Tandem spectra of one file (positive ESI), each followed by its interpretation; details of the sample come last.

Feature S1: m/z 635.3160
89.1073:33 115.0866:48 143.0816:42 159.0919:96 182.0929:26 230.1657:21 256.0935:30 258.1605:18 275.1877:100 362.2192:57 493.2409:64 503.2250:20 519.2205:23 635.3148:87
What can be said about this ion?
Ion C28H43N8O9+, likely [M+H]+ of C28H42N8O9; structure open. Likely class: Peptidomimetics. tR 139 s.
Fragment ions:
- m/z 89.1073 C4H13N2+
- m/z 115.0866 C5H11N2O+
- m/z 143.0816 C6H11N2O2+
- m/z 159.0919 C10H11N2+
- m/z 182.0929 C8H12N3O2+
- m/z 230.1657 C14H20N3+
- m/z 258.1605 C15H20N3O+
- m/z 362.2192 C18H28N5O3+
- m/z 493.2409 C22H33N6O7+
- m/z 503.2250 C23H31N6O7+
- m/z 519.2205 C23H31N6O8+
- m/z 635.3148 precursor

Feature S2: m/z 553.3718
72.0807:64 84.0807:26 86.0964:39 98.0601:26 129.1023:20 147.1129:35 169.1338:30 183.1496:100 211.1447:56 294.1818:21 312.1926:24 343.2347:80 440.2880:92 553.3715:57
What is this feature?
Ion C27H49N6O6+, likely [M+H]+ of C27H48N6O6; structure open. Likely class: Polypeptides. tR 140 s.
Fragment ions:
- m/z 72.0807 C4H10N+
- m/z 84.0807 C5H10N+
- m/z 86.0964 C5H12N+
- m/z 98.0601 C5H8NO+
- m/z 129.1023 C6H13N2O+
- m/z 147.1129 C6H15N2O2+
- m/z 169.1338 C9H17N2O+
- m/z 183.1496 C10H19N2O+
- m/z 211.1447 C11H19N2O2+
- m/z 294.1818 C15H24N3O3+
- m/z 312.1926 C15H26N3O4+
- m/z 343.2347 C16H31N4O4+
- m/z 553.3715 precursor

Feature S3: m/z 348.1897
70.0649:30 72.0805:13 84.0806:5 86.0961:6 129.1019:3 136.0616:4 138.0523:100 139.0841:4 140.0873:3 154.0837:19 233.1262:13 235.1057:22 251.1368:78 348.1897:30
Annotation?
Ion C16H27N3NaO4+, likely [M+Na]+ of C16H27N3O4; structure open. tR 140 s.
Fragment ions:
- m/z 70.0649 C4H8N+
- m/z 72.0805 C4H10N+
- m/z 84.0806 C5H10N+
- m/z 86.0961 C5H12N+
- m/z 138.0523 C5H9NNaO2+
- m/z 139.0841 C5H12N2NaO+
- m/z 154.0837 C6H13NNaO2+
- m/z 233.1262 C11H18N2NaO2+
- m/z 235.1057 C10H16N2NaO3+
- m/z 251.1368 C11H20N2NaO3+ loss of C5H7NO
- m/z 348.1897 precursor
Possible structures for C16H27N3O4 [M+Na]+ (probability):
- Ile-Pro-Pro, CCC(C)C(N)C(=O)N1CCCC1C(=O)N1CCCC1C(=O)O: 0.38
- Leu-Pro-Pro, CC(C)CC(N)C(=O)N1CCCC1C(=O)N1CCCC1C(=O)O: 0.35
- something else: 0.27

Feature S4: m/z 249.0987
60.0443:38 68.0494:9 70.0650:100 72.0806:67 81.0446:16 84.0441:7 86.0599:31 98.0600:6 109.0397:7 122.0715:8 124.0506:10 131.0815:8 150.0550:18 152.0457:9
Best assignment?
Ion C11H13N4O3+, likely [M+H]+ of C11H12N4O3; structure open. tR 143 s.
Fragment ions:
- m/z 60.0443 C2H6NO+
- m/z 68.0494 C4H6N+
- m/z 70.0650 C4H8N+
- m/z 81.0446 C4H5N2+
- m/z 84.0441 C4H6NO+
- m/z 86.0599 C4H8NO+
- m/z 98.0600 C5H8NO+
- m/z 109.0397 C5H5N2O+
- m/z 122.0715 C6H8N3+
- m/z 124.0506 C5H6N3O+
- m/z 150.0550 C8H8NO2+ loss of C3H5N3O
- m/z 152.0457 C6H6N3O2+ loss of C5H7NO

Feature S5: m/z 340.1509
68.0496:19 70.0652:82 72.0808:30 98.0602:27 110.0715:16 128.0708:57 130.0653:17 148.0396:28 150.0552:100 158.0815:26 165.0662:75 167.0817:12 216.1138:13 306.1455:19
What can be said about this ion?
Best formula C15H21N3O6 as [M+H]+; not identified further. tR 146 s.
Fragment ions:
- m/z 68.0496 C4H6N+
- m/z 70.0652 C4H8N+
- m/z 72.0808 C4H10N+
- m/z 98.0602 C5H8NO+
- m/z 110.0715 C5H8N3+
- m/z 128.0708 C6H10NO2+
- m/z 130.0653 C9H8N+
- m/z 148.0396 C8H6NO2+
- m/z 150.0552 C8H8NO2+
- m/z 158.0815 C7H12NO3+
- m/z 165.0662 C8H9N2O2+
- m/z 167.0817 C8H11N2O2+
- m/z 216.1138 C12H14N3O+

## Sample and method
Organism or sample type: Burkholderia
Acquired on: Orbitrap ID-X
Sample: method: Orbitrap ID-X LC-MS/MS; extract: XAD resin
Title: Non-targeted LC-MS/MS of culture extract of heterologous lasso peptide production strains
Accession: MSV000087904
